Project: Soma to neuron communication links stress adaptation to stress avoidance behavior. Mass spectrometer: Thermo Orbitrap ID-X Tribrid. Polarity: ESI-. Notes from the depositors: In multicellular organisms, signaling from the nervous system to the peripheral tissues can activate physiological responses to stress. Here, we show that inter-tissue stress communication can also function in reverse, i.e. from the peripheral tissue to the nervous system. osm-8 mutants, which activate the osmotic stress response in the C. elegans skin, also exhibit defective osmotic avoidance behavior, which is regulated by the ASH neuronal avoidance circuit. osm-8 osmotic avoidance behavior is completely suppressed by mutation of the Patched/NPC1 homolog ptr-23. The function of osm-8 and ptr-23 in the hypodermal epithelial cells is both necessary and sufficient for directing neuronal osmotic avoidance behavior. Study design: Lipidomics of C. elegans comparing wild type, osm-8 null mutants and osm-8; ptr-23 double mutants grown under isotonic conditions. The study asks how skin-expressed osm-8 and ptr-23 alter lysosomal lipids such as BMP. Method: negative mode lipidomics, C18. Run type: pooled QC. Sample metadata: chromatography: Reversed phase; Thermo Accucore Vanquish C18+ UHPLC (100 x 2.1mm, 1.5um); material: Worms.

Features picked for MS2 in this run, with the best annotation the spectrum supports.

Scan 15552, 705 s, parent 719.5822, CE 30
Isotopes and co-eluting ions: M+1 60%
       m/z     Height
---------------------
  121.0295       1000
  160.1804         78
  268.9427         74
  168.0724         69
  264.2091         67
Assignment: No confident match or formula.

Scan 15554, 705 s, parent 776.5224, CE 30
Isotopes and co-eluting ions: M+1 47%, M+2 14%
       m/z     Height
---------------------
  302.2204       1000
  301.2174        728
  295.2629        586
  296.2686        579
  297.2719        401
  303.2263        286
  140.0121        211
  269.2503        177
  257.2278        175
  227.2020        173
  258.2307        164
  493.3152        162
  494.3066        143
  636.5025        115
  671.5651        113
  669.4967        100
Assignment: phosphatidylethanolamine; PE 19:1_20:5; C44H76NO8P; [M-H]-. Chain lengths come from the fragments; sn-positions and double-bond positions are open.
Peak formulas, by exact mass: 140.0121 C2H7NO4P-; 227.2020 C14H27O2-; 257.2278 C19H29-; 301.2174 C20H29O2-

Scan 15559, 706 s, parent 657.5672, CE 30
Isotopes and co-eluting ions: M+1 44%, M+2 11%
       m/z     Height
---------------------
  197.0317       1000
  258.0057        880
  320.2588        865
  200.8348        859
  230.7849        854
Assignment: No annotation.

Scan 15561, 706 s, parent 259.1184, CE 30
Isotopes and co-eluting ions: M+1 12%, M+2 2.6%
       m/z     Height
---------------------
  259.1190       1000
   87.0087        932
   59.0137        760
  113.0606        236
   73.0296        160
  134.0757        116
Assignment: Composition C12H19O6-; not identified further.
Peak formulas, by exact mass: 59.0137 C2H3O2-; 73.0296 C3H5O2-; 87.0087 C3H3O3-; 113.0606 C6H9O2-; 259.1190 C12H19O6- precursor

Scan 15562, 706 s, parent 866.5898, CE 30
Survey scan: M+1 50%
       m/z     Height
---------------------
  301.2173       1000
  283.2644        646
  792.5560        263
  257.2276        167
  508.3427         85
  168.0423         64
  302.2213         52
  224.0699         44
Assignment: [M+CH3COO]- of PC 18:0_20:5, C46H82NO8P (rule-based lipid annotation). Chain lengths come from the fragments; sn-positions and double-bond positions are open.
Peak formulas, by exact mass: 168.0423 C4H11NO4P-; 224.0699 C7H15NO5P-; 257.2276 C19H29-; 283.2644 C18H35O2-; 301.2173 C20H29O2-; 792.5560 C45H79NO8P-

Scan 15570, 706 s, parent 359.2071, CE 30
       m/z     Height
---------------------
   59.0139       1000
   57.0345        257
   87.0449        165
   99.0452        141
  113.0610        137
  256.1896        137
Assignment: Composition C18H31O7-; not identified further.
Peak formulas, by exact mass: 57.0345 C3H5O-; 59.0139 C2H3O2-; 87.0449 C4H7O2-; 99.0452 C5H7O2-; 113.0610 C6H9O2-

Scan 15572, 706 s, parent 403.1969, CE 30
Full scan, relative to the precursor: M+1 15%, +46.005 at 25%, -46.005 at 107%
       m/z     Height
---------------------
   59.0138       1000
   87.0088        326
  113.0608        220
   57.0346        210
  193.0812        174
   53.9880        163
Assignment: Composition C19H31O9-; not identified further.
Peak formulas, by exact mass: 57.0346 C3H5O-; 59.0138 C2H3O2-; 87.0088 C3H3O3-; 113.0608 C6H9O2-

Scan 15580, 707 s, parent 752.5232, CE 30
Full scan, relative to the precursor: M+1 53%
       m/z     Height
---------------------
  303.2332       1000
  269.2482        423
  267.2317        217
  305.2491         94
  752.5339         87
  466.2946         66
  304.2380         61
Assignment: Ion C42H75NO8P-, likely [M-H]- of C42H76NO8P; structure open. Class: Glycerophospholipids.
Peak formulas, by exact mass: 269.2482 C17H33O2-; 303.2332 C20H31O2-; 305.2491 C20H33O2-; 466.2946 C22H45NO7P-

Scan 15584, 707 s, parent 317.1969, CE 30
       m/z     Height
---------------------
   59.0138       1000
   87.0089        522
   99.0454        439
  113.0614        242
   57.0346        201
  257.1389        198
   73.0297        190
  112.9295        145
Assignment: Composition C16H29O6-; not identified further.
Peak formulas, by exact mass: 57.0346 C3H5O-; 59.0138 C2H3O2-; 73.0297 C3H5O2-; 87.0089 C3H3O3-; 99.0454 C5H7O2-; 113.0614 C6H9O2-; 257.1389 C13H21O5-

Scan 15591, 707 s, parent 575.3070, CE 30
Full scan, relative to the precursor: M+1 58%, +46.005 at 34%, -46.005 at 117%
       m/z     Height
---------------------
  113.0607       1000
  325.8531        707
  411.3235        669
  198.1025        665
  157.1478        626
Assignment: Unknown.

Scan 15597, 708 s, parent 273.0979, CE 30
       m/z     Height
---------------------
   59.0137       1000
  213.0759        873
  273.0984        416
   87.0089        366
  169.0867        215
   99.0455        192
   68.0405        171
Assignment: Composition C12H17O7-; not identified further.
Peak formulas, by exact mass: 59.0137 C2H3O2-; 87.0089 C3H3O3-; 99.0455 C5H7O2-; 169.0867 C9H13O3-; 213.0759 C10H13O5-; 273.0984 C12H17O7- precursor

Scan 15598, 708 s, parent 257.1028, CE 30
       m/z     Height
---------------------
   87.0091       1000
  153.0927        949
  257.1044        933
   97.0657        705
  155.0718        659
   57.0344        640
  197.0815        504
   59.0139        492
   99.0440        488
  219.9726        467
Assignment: Composition C12H17O6-; not identified further.
Peak formulas, by exact mass: 57.0344 C3H5O-; 59.0139 C2H3O2-; 87.0091 C3H3O3-; 97.0657 C6H9O-; 153.0927 C9H13O2-; 155.0718 C8H11O3-; 197.0815 C10H13O4-; 257.1044 C12H17O6- precursor
